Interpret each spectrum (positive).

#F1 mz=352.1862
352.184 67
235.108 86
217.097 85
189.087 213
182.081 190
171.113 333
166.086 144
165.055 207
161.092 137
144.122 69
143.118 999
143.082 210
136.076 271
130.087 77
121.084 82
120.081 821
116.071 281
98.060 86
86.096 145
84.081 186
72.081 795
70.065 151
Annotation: Main product ions: 143.118 C7H15N2O+, 120.081 C8H10N+. C17H26N3O5+; most likely C17H25N3O5 as [M+H]+. No structure assigned. Class: Polypeptides. Confidence 0.96. It comes off at 1.3 min.
Structure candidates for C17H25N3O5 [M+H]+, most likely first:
Ala-Val-Tyr, CC(N)C(=O)NC(C(=O)NC(Cc1ccc(O)cc1)C(=O)O)C(C)C (0.51)
Val-Ala-Tyr, CC(NC(=O)C(N)C(C)C)C(=O)NC(Cc1ccc(O)cc1)C(=O)O (0.10)
Gly-Leu-Tyr, CC(C)CC(NC(=O)CN)C(=O)NC(Cc1ccc(O)cc1)C(=O)O (0.08)
none of these (0.31)

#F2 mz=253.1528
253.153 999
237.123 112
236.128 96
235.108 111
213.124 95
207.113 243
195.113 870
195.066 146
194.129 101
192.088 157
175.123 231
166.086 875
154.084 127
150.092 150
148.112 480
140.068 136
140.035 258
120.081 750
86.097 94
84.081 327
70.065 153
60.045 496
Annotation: Main product ions: 166.086 C9H12NO2+, 120.081 C8H10N+, 60.045 C2H6NO+. C11H22N2NaO3+; most likely C11H22N2O3 as [M+Na]+. No structure assigned. Class: Carboxylic acids and derivatives. Confidence 0.90. It comes off at 0.9 min.
Structure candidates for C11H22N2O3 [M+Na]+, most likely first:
ValylIsoleucine, CCC(C)C(NC(=O)C(N)C(C)C)C(=O)O (0.04)
Valylleucine, CC(C)CC(NC(=O)C(N)C(C)C)C(=O)O (0.04)
H-Ile-Val-OH, CCC(C)C(N)C(=O)NC(C(=O)O)C(C)C (0.03)
Leucylvaline, CC(C)CC(N)C(=O)NC(C(=O)O)C(C)C (0.03)
none of these (0.86)

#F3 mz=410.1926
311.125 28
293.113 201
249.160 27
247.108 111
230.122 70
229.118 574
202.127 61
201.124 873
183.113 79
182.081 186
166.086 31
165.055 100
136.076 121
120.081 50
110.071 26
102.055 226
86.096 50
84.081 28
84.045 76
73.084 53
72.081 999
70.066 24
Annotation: Main product ions: 229.118 C10H17N2O4+, 201.124 C9H17N2O3+, 72.081 C4H10N+. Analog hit: Glu-Val-Phe | CC(C)C(NC(=O)C(N)CCC(=O)O)C(=O)NC(Cc1ccccc1)C(=O)O | [M+H]+ | delta +15.9949 | +O. Ion C19H28N3O7+, neutral C19H27N3O7. Treat the relationship as a lead only. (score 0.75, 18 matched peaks). It comes off at 1.5 min.

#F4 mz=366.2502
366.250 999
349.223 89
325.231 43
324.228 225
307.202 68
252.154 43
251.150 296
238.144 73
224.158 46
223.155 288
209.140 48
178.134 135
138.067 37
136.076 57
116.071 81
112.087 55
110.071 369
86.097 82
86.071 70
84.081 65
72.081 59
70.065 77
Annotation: Fragment formulas: 251.150 C12H19N4O2+, 110.071 C5H8N3+. Tentative composition C18H32N5O3+. Confidence 0.70. It comes off at 0.6 min.

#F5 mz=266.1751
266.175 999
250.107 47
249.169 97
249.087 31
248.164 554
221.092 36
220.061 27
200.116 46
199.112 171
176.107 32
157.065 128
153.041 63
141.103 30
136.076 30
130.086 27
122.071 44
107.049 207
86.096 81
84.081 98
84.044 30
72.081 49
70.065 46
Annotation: Fragment formulas: 248.164 C15H22NO2+, 107.049 C7H7O+. Ion formula C15H24NO3+; adduct and structure open. Confidence 0.99. It comes off at 0.8 min.

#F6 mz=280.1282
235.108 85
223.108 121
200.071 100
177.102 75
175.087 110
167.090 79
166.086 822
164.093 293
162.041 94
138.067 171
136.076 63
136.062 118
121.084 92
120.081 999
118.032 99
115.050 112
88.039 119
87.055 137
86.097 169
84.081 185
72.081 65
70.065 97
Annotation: Peaks explained: 166.086 C9H12NO2+, 138.067 C6H8N3O+, 120.081 C8H10N+, 87.055 C3H7N2O+, 86.097 C5H12N+, 84.081 C5H10N+. C13H18N3O4+; most likely C13H17N3O4 as [M+H]+. No structure assigned. Class: Carboxylic acids and derivatives. Confidence 0.97. It comes off at 1.1 min.
Structure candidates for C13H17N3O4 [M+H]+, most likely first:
Gly-Gly-Phe, NCC(=O)NCC(=O)NC(Cc1ccccc1)C(=O)O (0.24)
none of these (0.76)

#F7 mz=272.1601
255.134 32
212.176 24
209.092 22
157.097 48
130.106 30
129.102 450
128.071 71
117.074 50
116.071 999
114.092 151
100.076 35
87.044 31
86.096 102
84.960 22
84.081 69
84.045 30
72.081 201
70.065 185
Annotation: Fragments: 129.102 C6H13N2O+, 116.071 C5H10NO2+, 72.081 C4H10N+. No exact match. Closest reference: Valylproline, CC(C)C(N)C(=O)N1CCCC1C(=O)O ([M+H]+ 215.1390), shifted by +57.0215 (+C2H3NO). Formula C12H21N3O4, [M+H]+. The formula is firmer than the structure. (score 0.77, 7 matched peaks). It comes off at 1.1 min.

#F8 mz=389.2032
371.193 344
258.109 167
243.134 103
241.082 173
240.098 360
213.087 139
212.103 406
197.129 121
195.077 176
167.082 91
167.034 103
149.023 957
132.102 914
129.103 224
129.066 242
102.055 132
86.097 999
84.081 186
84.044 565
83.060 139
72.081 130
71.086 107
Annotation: Fragment formulas: 149.023 C8H5O3+, 132.102 C6H14NO2+, 86.097 C5H12N+. C16H29N4O7+; most likely C16H28N4O7 as [M+H]+. No structure assigned. Confidence 1.00. It comes off at 0.9 min.
Structure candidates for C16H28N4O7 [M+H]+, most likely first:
Glu-Gln-Leu, CC(C)CC(NC(=O)C(CCC(N)=O)NC(=O)C(N)CCC(=O)O)C(=O)O (0.18)
Gln-Glu-Leu, CC(C)CC(NC(=O)C(CCC(=O)O)NC(=O)C(N)CCC(N)=O)C(=O)O (0.06)
Glu-Gln-Ile, CCC(C)C(NC(=O)C(CCC(N)=O)NC(=O)C(N)CCC(=O)O)C(=O)O (0.04)
none of these (0.72)

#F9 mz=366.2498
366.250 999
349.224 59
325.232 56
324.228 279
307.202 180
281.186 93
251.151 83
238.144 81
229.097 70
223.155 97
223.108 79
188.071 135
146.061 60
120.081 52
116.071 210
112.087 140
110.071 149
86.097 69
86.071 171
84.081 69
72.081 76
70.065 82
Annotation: Assigned ions: 324.228 C17H30N3O3+, 307.202 C17H27N2O3+, 116.071 C5H10NO2+, 112.087 C5H10N3+, 110.071 C5H8N3+, 86.071 C3H8N3+. C18H32N5O3+; most likely C18H31N5O3 as [M+H]+. No structure assigned. Confidence 0.82. It comes off at 1.0 min.
Structure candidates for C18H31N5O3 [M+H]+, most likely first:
N=C(N)N1CCN(CCCCN2C(=O)CC3(CCCC3)C(O)C2=O)CC1 (in silico) (0.19)
none of these (0.81)

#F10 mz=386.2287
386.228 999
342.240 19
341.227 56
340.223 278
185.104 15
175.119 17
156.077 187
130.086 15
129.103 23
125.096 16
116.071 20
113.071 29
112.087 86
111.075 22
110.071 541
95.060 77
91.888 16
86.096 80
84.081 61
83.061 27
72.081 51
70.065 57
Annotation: Main product ions: 340.223 C17H30N3O4+, 156.077 C6H10N3O2+, 110.071 C5H8N3+. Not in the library, but it fragments like a known compound (CCCCCC(C)NC(Cc1cnc[nH]1)C(=O)O) offset by +132.0423 = +C5H8O4. So [M+H]+ of C18H31N3O6. The formula is firmer than the structure. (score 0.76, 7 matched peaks). It comes off at 1.8 min.

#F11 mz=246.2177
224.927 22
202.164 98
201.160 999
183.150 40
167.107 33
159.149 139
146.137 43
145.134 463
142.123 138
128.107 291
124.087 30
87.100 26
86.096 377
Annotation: Ion formula C12H28N3O2+; adduct and structure open. Class: Carboxylic acids and derivatives. Confidence 1.00. It comes off at 1.3 min.

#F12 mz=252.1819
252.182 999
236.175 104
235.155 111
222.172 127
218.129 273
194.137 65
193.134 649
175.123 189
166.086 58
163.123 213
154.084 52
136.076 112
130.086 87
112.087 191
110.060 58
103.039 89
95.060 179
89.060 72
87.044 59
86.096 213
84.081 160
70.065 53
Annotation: Fragment formulas: 193.134 C11H17N2O+, 163.123 C10H15N2+. Tentative composition C12H22N5O+. Confidence 0.68. It comes off at 1.1 min.
Structure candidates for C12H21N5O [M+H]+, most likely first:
Arglecin, CC(C)Cc1ncc(CCCNC(=N)N)[nH]c1=O (0.25)
CC(C)C1C(=O)C(CCCNC(=N)N)=NC=C1N (0.13)
none of these (0.62)

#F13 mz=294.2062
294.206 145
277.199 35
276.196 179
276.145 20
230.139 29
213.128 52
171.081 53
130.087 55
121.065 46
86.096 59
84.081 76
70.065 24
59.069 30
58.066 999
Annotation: Ion formula C17H28NO3+; adduct and structure open. Class: Phenol ethers. Confidence 1.00. It comes off at 0.8 min.

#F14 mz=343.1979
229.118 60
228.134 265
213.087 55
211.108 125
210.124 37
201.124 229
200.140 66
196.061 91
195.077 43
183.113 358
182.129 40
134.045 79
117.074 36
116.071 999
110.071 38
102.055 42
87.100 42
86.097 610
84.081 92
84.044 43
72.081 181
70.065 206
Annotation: Peaks explained: 228.134 C10H18N3O3+, 201.124 C9H17N2O3+, 183.113 C9H15N2O2+, 116.071 C5H10NO2+, 86.097 C5H12N+, 70.065 C4H8N+. C15H27N4O5+; most likely C15H26N4O5 as [M+H]+. No structure assigned. Confidence 0.98. It comes off at 0.6 min.
Structure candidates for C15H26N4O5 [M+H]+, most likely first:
Leu-Asn-Pro, CC(C)CC(N)C(=O)NC(CC(N)=O)C(=O)N1CCCC1C(=O)O (0.48)
Ile-Asn-Pro, CCC(C)C(N)C(=O)NC(CC(N)=O)C(=O)N1CCCC1C(=O)O (0.03)
none of these (0.49)

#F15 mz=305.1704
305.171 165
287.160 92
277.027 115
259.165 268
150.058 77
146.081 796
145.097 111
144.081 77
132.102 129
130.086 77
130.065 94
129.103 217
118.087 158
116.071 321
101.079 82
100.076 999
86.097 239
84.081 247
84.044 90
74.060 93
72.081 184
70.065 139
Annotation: Assigned ions: 146.081 C6H12NO3+, 100.076 C5H10NO+. C13H25N2O6+; most likely C13H24N2O6 as [M+H]+. No structure assigned. Class: Carboxylic acids and derivatives. Confidence 0.95. It comes off at 1.1 min.
Structure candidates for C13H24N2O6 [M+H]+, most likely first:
CCC(C)C(NC(=O)C(NC(C)C(=O)O)C(C)O)C(=O)O (in silico) (0.05)
CCC(C)C(NC(=O)C(C)NC(C(=O)O)C(C)O)C(=O)O (in silico) (0.05)
none of these (0.90)

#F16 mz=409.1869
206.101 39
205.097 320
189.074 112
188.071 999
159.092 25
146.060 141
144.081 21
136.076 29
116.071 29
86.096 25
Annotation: Assigned ions: 205.097 C11H13N2O2+, 188.071 C11H10NO2+. Ion formula C22H25N4O4+; adduct and structure open. Class: Indoles and derivatives. Confidence 0.99. It comes off at 1.0 min.
Structure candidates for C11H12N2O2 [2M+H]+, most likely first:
Tryptophan, NC(Cc1c[nH]c2ccccc12)C(=O)O (0.30)
none of these (0.70)

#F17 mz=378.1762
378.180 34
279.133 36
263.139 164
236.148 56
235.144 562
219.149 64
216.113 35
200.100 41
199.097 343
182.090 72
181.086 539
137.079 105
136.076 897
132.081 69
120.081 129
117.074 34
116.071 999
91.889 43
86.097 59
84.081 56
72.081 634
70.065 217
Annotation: Fragments: 199.097 C10H15O4+, 181.086 C10H13O3+. Ion formula C16H28NO9+; adduct and structure open. Confidence 0.99. It comes off at 1.5 min.

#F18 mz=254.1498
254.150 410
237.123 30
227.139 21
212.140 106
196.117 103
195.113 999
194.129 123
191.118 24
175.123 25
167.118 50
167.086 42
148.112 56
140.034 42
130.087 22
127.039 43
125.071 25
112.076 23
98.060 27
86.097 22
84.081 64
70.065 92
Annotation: Main product ions: 212.140 C10H18N3O2+, 195.113 C10H15N2O2+, 194.129 C10H16N3O+, 148.112 C10H14N+, 84.081 C5H10N+, 70.065 C4H8N+. C12H20N3O3+; most likely C12H19N3O3 as [M+H]+. No structure assigned. Class: Carboxylic acids and derivatives. Confidence 0.95. It comes off at 0.7 min.
Structure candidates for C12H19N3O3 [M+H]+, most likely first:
CC(=O)NCCCC1NC(=O)C2CCCN2C1=O (in silico) (0.22)
none of these (0.78)

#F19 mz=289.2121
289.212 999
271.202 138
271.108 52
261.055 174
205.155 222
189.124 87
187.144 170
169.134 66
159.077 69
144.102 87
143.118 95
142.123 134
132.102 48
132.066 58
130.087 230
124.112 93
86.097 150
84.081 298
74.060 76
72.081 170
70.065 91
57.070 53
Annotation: Fragments: 205.155 C9H21N2O3+, 187.144 C9H19N2O2+, 130.087 C6H12NO2+, 86.097 C5H12N+, 84.081 C5H10N+, 72.081 C4H10N+. C14H29N2O4+; most likely C14H28N2O4 as [M+H]+. No structure assigned. Confidence 0.92. It comes off at 1.1 min.

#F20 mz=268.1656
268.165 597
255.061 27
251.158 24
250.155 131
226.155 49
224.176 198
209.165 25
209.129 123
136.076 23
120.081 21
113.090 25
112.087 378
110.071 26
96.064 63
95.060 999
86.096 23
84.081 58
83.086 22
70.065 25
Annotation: Fragment formulas: 112.087 C5H10N3+, 95.060 C5H7N2+. C13H22N3O3+; most likely C13H21N3O3 as [M+H]+. No structure assigned. Class: Fatty Acyls. Confidence 0.95. It comes off at 1.2 min.
Structure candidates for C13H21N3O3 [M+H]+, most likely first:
O=C(O)CCCCCCC(=O)NCCc1cnc[nH]1 (in silico) (0.18)
none of these (0.82)

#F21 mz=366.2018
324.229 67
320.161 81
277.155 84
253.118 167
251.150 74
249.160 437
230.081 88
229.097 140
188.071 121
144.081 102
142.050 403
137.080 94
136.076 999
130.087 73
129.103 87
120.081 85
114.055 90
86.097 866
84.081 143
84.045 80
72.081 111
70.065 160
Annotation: Fragments: 253.118 C12H17N2O4+, 249.160 C14H21N2O2+, 142.050 C6H8NO3+, 136.076 C8H10NO+, 86.097 C5H12N+, 70.065 C4H8N+. C18H28N3O5+; most likely C18H27N3O5 as [M+H]+. No structure assigned. Confidence 0.96. It comes off at 1.3 min.

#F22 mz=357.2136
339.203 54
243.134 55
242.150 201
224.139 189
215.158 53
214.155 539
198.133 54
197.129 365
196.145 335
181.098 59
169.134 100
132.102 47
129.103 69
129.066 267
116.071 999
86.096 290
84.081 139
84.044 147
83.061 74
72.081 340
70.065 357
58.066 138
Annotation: Fragments: 214.155 C10H20N3O2+, 197.129 C10H17N2O2+, 196.145 C10H18N3O+, 116.071 C5H10NO2+, 72.081 C4H10N+, 70.065 C4H8N+. C16H29N4O5+; most likely C16H28N4O5 as [M+H]+. No structure assigned. Class: Carboxylic acids and derivatives. Confidence 0.97. It comes off at 1.3 min.
Structure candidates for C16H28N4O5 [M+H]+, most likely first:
Gln-Ile-Pro, CCC(C)C(NC(=O)C(N)CCC(N)=O)C(=O)N1CCCC1C(=O)O (0.14)
Gln-Leu-Pro, CC(C)CC(NC(=O)C(N)CCC(N)=O)C(=O)N1CCCC1C(=O)O (0.08)
none of these (0.78)

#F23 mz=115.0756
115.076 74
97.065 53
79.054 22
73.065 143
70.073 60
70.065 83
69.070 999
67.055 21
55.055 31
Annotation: Fragments: 73.065 C4H9O+, 69.070 C5H9+. C6H11O2+; most likely C6H10O2 as [M+H]+. No structure assigned. Class: Lactones. Confidence 0.99. It comes off at 0.8 min.
Structure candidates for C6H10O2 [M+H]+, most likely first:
Caprolactone, O=C1CCCCCO1 (0.31)
5-Hexanolide, CC1CCCC(=O)O1 (0.05)
Gamma-Caprolactone, CCC1CCC(=O)O1 (0.04)
none of these (0.60)

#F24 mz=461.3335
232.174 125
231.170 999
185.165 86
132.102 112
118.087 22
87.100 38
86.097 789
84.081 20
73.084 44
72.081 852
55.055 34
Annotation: Assigned ions: 231.170 C11H23N2O3+, 185.165 C10H21N2O+, 132.102 C6H14NO2+, 86.097 C5H12N+, 72.081 C4H10N+. Ion formula C22H45N4O6+; adduct and structure open. Class: Carboxylic acids and derivatives. Confidence 0.98. It comes off at 0.8 min.

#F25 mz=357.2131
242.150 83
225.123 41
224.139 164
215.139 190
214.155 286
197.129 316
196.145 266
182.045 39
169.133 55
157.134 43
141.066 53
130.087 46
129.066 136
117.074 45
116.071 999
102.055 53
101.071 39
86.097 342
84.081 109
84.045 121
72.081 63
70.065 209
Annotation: C16H29N4O5+; most likely C16H28N4O5 as [M+H]+. No structure assigned. Class: Carboxylic acids and derivatives. Confidence 0.96. It comes off at 1.7 min.
Structure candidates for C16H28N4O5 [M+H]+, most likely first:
Gln-Leu-Pro, CC(C)CC(NC(=O)C(N)CCC(N)=O)C(=O)N1CCCC1C(=O)O (0.46)
Gln-Ile-Pro, CCC(C)C(NC(=O)C(N)CCC(N)=O)C(=O)N1CCCC1C(=O)O (0.12)
none of these (0.42)
